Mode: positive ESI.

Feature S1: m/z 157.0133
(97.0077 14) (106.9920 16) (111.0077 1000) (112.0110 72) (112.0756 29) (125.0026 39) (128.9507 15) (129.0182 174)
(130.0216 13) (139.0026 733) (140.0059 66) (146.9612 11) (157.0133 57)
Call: Composition C6H5O5+; not identified further. Confidence 1.00. Observed at 40 s.
Annotated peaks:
  157.0133 = C6H5O5+ (precursor)
  129.0182 = C5H5O4+ (CO lost)
  111.0077 = C5H3O3+ (CH2O2 lost)

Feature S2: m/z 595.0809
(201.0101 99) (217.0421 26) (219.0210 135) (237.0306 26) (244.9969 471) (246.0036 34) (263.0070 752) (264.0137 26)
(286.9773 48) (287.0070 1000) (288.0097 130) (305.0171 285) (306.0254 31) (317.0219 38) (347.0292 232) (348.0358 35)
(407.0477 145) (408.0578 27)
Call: Not annotated. Observed at 40 s.

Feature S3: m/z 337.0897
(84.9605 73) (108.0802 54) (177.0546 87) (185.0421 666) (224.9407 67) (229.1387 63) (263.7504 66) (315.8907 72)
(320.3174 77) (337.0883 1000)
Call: Likely formula C14H18O8 ([M+Na]+, ion C14H18NaO8+). Confidence 0.93. Observed at 45 s.
Annotated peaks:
  337.0883 = C14H18NaO8+ (precursor)
  185.0421 = C6H10NaO5+
  177.0546 = C10H9O3+

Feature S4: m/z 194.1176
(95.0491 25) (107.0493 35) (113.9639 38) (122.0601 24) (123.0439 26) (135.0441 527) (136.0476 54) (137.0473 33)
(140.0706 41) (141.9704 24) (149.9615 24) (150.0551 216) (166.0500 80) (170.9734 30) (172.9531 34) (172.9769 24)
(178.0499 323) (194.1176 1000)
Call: Composition C11H16NO2+; not identified further. Confidence 0.98. Observed at 48 s.
Annotated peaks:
  194.1176 = C11H16NO2+ (precursor)
  150.0551 = C8H8NO2+ (C3H8 lost)
  140.0706 = C7H10NO2+ (C4H6 lost)
  135.0441 = C8H7O2+ (C3H9N lost)
  123.0439 = C7H7O2+ (C4H9N lost)
  122.0601 = C7H8NO+ (C4H8O lost)
  107.0493 = C7H7O+ (C4H9NO lost)
  95.0491 = C6H7O+ (C5H9NO lost)

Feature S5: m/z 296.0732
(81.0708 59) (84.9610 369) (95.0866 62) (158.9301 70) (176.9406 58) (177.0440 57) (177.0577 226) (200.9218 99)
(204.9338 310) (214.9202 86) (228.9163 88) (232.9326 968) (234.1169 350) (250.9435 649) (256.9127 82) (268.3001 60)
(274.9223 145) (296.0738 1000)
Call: Unknown. Observed at 52 s.

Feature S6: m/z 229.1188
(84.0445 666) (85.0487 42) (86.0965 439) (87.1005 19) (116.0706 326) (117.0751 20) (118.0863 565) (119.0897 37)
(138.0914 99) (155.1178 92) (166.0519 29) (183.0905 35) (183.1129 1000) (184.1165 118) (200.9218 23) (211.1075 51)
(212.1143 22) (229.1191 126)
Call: Tentative: Pyroglutamylvaline (C10H16N2O4, [M+H]+), CC(C)C(NC(=O)C1CCC(=O)N1)C(=O)O, or a close isomer. (Organic acids and derivatives > Carboxylic acids and derivatives). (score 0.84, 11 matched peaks). Observed at 55 s.
Annotated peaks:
  229.1191 = C10H17N2O4+ (precursor)
  211.1075 = C10H15N2O3+ (H2O lost)
  183.1129 = C9H15N2O2+ (CH2O2 lost)
  155.1178 = C8H15N2O+ (C2H2O3 lost)
  138.0914 = C8H12NO+ (C2H5NO3 lost)
  118.0863 = C5H12NO2+
  116.0706 = C5H10NO2+
  86.0965 = C5H12N+
  84.0445 = C4H6NO+

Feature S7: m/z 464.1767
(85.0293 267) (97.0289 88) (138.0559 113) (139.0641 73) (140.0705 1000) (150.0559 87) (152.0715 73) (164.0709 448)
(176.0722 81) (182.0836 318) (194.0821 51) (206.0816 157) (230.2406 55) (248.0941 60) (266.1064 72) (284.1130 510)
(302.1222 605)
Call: Likely formula C19H29NO12 ([M+H]+, ion C19H30NO12+). Confidence 0.99. Observed at 56 s.
Annotated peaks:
  302.1222 = C13H20NO7+
  284.1130 = C13H18NO6+
  206.0816 = C11H12NO3+
  194.0821 = C10H12NO3+
  164.0709 = C9H10NO2+
  152.0715 = C8H10NO2+
  150.0559 = C8H8NO2+
  140.0705 = C7H10NO2+
  138.0559 = C7H8NO2+
  97.0289 = C5H5O2+
  85.0293 = C4H5O2+

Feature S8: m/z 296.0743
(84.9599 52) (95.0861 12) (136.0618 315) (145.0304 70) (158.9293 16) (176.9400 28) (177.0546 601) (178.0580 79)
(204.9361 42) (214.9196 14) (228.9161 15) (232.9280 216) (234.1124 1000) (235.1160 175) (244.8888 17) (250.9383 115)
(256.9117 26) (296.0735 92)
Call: Unknown. Observed at 58 s.

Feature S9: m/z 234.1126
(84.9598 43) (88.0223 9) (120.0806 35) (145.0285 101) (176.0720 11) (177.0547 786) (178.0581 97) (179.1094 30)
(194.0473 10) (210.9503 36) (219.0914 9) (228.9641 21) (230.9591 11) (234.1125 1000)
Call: Composition C13H16NO3+; not identified further. Confidence 0.99. Observed at 65 s.
Annotated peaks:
  234.1125 = C13H16NO3+ (precursor)
  177.0547 = C10H9O3+ (C3H7N lost)
  145.0285 = C9H5O2+ (C4H11NO lost)
  120.0806 = C8H10N+

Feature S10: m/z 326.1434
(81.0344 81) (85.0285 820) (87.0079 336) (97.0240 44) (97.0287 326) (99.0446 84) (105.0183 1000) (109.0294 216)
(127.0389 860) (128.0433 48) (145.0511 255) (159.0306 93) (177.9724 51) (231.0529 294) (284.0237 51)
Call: Likely formula C12H20O9 ([M+NH4]+, ion C12H24NO9+). Class: Organooxygen compounds. Confidence 0.99. Observed at 66 s.
Annotated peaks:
  127.0389 = C6H7O3+
  109.0294 = C6H5O2+
  105.0183 = C3H5O4+
  99.0446 = C5H7O2+
  97.0287 = C5H5O2+
  87.0079 = C3H3O3+
  85.0285 = C4H5O2+
  81.0344 = C5H5O+
Structure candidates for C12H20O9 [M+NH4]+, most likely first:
  CC(C)OC1OC(COC(=O)CC(=O)O)C(O)C(O)C1O (in silico) 15%
  CCCOC1OC(COC(=O)CC(=O)O)C(O)C(O)C1O (in silico) 7%
  none of these 78%

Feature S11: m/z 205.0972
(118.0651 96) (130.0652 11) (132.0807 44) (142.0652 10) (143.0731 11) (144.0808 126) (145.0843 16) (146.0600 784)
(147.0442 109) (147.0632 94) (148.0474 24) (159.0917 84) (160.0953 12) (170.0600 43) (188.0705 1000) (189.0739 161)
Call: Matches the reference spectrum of Tryptophan. Formula C11H12N2O2, ion [M+H]+, structure NC(Cc1c[nH]c2ccccc12)C(=O)O. The isomer O=C(O)CNCc1c[nH]c2ccccc12 fits about as well. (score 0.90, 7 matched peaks). Observed at 66 s.
Annotated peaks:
  188.0705 = C11H10NO2+ (NH3 lost)
  170.0600 = C11H8NO+ (H2O + NH3 lost)
  159.0917 = C10H11N2+ (CH2O2 lost)
  146.0600 = C9H8NO+ (C2H5NO lost)
  144.0808 = C10H10N+ (CH3NO2 lost)
  142.0652 = C10H8N+ (CH5NO2 lost)
  132.0807 = C9H10N+ (C2H3NO2 lost)
  130.0652 = C9H8N+ (C2H5NO2 lost)
  118.0651 = C8H8N+ (C3H5NO2 lost)

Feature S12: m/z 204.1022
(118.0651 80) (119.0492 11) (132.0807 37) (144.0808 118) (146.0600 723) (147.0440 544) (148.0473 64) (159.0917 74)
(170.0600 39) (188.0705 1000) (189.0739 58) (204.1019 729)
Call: Composition C12H14NO2+; not identified further. Confidence 1.00. Observed at 68 s.
Annotated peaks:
  204.1019 = C12H14NO2+ (precursor)
  188.0705 = C11H10NO2+ (CH4 lost)
  147.0440 = C9H7O2+ (C3H7N lost)
  146.0600 = C9H8NO+ (C3H6O lost)
  144.0808 = C10H10N+ (C2H4O2 lost)
  118.0651 = C8H8N+ (C4H6O2 lost)

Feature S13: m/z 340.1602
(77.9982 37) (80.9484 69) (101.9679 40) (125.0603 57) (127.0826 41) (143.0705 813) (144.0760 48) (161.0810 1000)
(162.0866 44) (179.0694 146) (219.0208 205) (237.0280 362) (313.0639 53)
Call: Likely formula C13H22O9 ([M+NH4]+, ion C13H26NO9+). Confidence 0.95. Observed at 73 s.
Annotated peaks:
  161.0810 = C7H13O4+
  143.0705 = C7H11O3+
  125.0603 = C7H9O2+

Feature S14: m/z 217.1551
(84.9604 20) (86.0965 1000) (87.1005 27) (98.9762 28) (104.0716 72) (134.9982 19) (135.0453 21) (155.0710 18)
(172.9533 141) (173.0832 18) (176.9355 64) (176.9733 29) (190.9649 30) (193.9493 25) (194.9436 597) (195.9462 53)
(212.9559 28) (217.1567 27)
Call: Likely formula C10H20N2O3 ([M+H]+, ion C10H21N2O3+). Class: Carboxylic acids and derivatives. Confidence 0.98. Observed at 74 s.
Annotated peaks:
  217.1567 = C10H21N2O3+ (precursor)
  104.0716 = C4H10NO2+
  86.0965 = C5H12N+

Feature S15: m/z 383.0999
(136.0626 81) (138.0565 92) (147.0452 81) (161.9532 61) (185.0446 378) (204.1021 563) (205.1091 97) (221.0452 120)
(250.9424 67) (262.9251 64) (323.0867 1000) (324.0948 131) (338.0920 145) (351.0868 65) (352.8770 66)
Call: Unassigned. Observed at 75 s.

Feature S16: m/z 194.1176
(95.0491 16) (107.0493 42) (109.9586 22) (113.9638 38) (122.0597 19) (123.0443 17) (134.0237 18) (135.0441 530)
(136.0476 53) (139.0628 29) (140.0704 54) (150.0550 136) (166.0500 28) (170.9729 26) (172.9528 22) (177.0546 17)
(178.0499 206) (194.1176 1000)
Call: Composition C11H16NO2+; not identified further. Confidence 0.98. Observed at 79 s.
Annotated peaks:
  194.1176 = C11H16NO2+ (precursor)
  150.0550 = C8H8NO2+ (C3H8 lost)
  140.0704 = C7H10NO2+ (C4H6 lost)
  135.0441 = C8H7O2+ (C3H9N lost)
  107.0493 = C7H7O+ (C4H9NO lost)

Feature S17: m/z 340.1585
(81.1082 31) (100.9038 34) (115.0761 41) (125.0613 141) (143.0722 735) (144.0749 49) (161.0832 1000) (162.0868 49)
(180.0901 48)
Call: Not annotated. Observed at 80 s.

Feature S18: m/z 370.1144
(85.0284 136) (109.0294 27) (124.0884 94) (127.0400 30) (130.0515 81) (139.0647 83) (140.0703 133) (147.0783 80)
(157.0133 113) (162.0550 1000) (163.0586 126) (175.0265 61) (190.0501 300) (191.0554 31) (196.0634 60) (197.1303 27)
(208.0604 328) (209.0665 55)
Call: Likely formula C16H19NO9 ([M+H]+, ion C16H20NO9+). Confidence 0.96. Observed at 85 s.
Annotated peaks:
  208.0604 = C10H10NO4+
  190.0501 = C10H8NO3+
  162.0550 = C9H8NO2+
  157.0133 = C6H5O5+
  140.0703 = C7H10NO2+
  85.0284 = C4H5O2+
Structure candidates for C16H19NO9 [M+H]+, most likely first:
  7-hydroxy-2-oxindole-3-acetic acid beta-glucoside, O=C(O)CC1C(=O)Nc2c(OC3OC(CO)C(O)C(O)C3O)cccc21 14%
  none of these 86%

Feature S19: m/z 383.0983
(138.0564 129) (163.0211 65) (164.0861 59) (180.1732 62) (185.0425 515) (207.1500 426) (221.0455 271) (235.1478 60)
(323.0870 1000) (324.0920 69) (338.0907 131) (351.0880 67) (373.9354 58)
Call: Unassigned. Observed at 86 s.

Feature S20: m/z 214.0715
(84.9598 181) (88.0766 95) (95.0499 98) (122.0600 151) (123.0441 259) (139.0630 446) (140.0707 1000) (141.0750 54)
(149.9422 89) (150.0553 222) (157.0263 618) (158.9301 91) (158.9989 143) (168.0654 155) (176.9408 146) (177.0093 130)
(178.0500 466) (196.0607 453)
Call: Likely formula C9H11NO5 ([M+H]+, ion C9H12NO5+). Confidence 0.94. Observed at 87 s.
Annotated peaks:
  196.0607 = C9H10NO4+ (H2O lost)
  178.0500 = C9H8NO3+ (2 H2O lost)
  168.0654 = C8H10NO3+ (CH2O2 lost)
  150.0553 = C8H8NO2+ (CH2O2 + H2O lost)
  140.0707 = C7H10NO2+ (C2H2O3 lost)
  139.0630 = C7H9NO2+•
  123.0441 = C7H7O2+ (C2H5NO3 lost)
  122.0600 = C7H8NO+ (C2H4O4 lost)
  95.0499 = C6H7O+

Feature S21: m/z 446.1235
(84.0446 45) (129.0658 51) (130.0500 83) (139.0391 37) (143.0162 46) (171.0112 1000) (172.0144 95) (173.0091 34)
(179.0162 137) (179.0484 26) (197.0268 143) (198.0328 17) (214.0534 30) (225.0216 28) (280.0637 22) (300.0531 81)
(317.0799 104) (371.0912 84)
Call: Likely formula C17H23N3O9S ([M+H]+, ion C17H24N3O9S+). Class: Carboxylic acids and derivatives. Confidence 1.00. Observed at 90 s.
Annotated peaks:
  371.0912 = C15H19N2O7S+ (C2H5NO2 lost)
  317.0799 = C12H17N2O6S+
  300.0531 = C12H14NO6S+
  197.0268 = C9H9O3S+
  179.0162 = C9H7O2S+
  171.0112 = C7H7O3S+
  143.0162 = C6H7O2S+
  130.0500 = C5H8NO3+
  129.0658 = C5H9N2O2+
  84.0446 = C4H6NO+
Structure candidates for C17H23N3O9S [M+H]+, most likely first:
  COc1cc(O)cc(SCC(NC(=O)CCC(N)C(=O)O)C(=O)NCC(=O)O)c1O 7%
  Cc1c(O)cc(O)c(O)c1SCC(NC(=O)CCC(N)C(=O)O)C(=O)NCC(=O)O (in silico) 4%
  Cc1cc(O)c(O)c(O)c1SCC(NC(=O)CCC(N)C(=O)O)C(=O)NCC(=O)O (in silico) 4%
  Cc1c(SCC(NC(=O)CCC(N)C(=O)O)C(=O)NCC(=O)O)cc(O)c(O)c1O (in silico) 3%
  none of these 82%

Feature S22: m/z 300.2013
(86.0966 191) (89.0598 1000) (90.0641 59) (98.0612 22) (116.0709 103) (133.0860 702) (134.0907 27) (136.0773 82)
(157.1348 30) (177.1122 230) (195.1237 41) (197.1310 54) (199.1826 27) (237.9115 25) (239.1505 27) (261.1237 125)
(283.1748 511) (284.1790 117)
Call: C12H26O7, seen as [M+NH4]+; assigned to Hexaethylene glycol, OCCOCCOCCOCCOCCOCCO. Confidence 0.91. Observed at 92 s.
Annotated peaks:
  283.1748 = C12H27O7+ (NH3 lost)
  195.1237 = C8H19O5+ (piece *OCCOCCOCCOCCO)
  133.0860 = C6H13O3+ (piece *CCOCCOCCO)
  89.0598 = C4H9O2+ (piece *CCOCCO)
Structure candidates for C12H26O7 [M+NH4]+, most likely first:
  Hexaethylene glycol, OCCOCCOCCOCCOCCOCCO 91%
  none of these 9%

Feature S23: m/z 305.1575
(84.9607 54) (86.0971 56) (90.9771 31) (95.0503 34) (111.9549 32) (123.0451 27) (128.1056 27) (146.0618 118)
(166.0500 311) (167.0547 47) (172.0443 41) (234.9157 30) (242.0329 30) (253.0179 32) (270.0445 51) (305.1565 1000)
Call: Unknown. Observed at 94 s.

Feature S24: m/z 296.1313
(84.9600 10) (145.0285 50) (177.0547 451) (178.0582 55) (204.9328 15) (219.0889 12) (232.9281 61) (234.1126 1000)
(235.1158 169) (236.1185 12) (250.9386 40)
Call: Likely formula C15H22NO3S ([M]+, ion C15H22NO3S+). Confidence 0.97. Observed at 98 s.
Annotated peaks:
  234.1126 = C13H16NO3+ (C2H6S lost)
  177.0547 = C10H9O3+
  145.0285 = C9H5O2+
Structure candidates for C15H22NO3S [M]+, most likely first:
  COc1cc(C=CC(=O)NCCC[S+](C)C)ccc1O (in silico) 23%
  none of these 77%

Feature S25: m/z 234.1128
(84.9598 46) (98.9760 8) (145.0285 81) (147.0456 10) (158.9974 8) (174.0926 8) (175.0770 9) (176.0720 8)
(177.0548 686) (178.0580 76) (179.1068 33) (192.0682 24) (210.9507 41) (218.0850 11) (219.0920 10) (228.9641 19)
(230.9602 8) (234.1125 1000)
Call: Composition C13H16NO3+; not identified further. Confidence 0.99. Observed at 100 s.
Annotated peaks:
  234.1125 = C13H16NO3+ (precursor)
  179.1068 = C11H15O2+ (C2HNO lost)
  177.0548 = C10H9O3+ (C3H7N lost)
  145.0285 = C9H5O2+ (C4H11NO lost)

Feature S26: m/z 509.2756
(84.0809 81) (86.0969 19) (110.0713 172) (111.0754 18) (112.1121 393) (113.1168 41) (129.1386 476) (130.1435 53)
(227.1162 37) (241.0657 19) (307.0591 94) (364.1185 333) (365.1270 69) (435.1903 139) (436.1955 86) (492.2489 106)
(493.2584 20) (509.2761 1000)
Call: Likely formula C28H36N4O5 ([M+H]+, ion C28H37N4O5+). Confidence 0.95. Observed at 101 s.
Annotated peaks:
  509.2761 = C28H37N4O5+ (precursor)
  492.2489 = C28H34N3O5+ (NH3 lost)
  435.1903 = C25H27N2O5+ (C3H10N2 lost)
  365.1270 = C21H19NO5+•
  364.1185 = C21H18NO5+
  129.1386 = C7H17N2+
  112.1121 = C7H14N+
  110.0713 = C5H8N3+
  84.0809 = C5H10N+

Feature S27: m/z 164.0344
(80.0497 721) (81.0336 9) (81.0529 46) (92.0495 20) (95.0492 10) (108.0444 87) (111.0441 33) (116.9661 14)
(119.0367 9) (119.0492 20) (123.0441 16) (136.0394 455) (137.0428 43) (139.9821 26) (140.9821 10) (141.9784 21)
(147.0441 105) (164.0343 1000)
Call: Composition C8H6NO3+; not identified further. Confidence 1.00. Observed at 103 s.
Annotated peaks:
  164.0343 = C8H6NO3+ (precursor)
  136.0394 = C7H6NO2+ (CO lost)
  108.0444 = C6H6NO+ (C2O2 lost)
  80.0497 = C5H6N+ (C3O3 lost)
Structure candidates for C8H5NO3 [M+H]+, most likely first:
  O=c1[nH]c2ccccc2oc1=O 15%
  O=C1Oc2ccccc2C1=NO (in silico) 4%
  none of these 81%

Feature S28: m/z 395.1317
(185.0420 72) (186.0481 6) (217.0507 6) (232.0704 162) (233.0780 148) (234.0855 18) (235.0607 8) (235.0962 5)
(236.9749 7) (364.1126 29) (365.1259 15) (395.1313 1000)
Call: Syringin, C17H24O9, [M+Na]+, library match (level 2). SMILES COc1cc(C=CCO)cc(OC)c1OC1OC(CO)C(O)C(O)C1O Stereochemistry is not determined. Belongs to Organooxygen compounds. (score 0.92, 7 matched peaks). Observed at 104 s.
Annotated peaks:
  395.1313 = C17H24NaO9+ (precursor)
  364.1126 = C16H21NaO8+•
  234.0855 = C11H15NaO4+•
  233.0780 = C11H14NaO4+
  232.0704 = C11H13NaO4+•
  217.0507 = C12H9O4+
  185.0420 = C6H10NaO5+

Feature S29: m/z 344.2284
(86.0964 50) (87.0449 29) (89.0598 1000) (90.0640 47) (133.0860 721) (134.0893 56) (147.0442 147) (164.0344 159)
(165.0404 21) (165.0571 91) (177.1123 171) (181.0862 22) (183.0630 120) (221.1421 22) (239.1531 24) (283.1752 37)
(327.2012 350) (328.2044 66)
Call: C14H30O8, seen as [M+NH4]+; assigned to heptaethylene glycol, OCCOCCOCCOCCOCCOCCOCCO. Class: Organooxygen compounds. Confidence 0.94. Observed at 107 s.
Annotated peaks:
  327.2012 = C14H31O8+ (NH3 lost)
  177.1123 = C8H17O4+ (piece *CCOCCOCCOCCO)
  147.0442 = C9H7O2+
  133.0860 = C6H13O3+ (piece *CCOCCOCCO)
  89.0598 = C4H9O2+ (piece *CCOCCO)
Structure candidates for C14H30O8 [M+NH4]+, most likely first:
  heptaethylene glycol, OCCOCCOCCOCCOCCOCCOCCO 94%
  none of these 6%

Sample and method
Source: Zea mays
MS platform: Q-Exactive
Preparation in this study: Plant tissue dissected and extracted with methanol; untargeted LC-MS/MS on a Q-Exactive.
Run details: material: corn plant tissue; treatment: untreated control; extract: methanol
Title: Corn-Bacillus Interaction V
Accession: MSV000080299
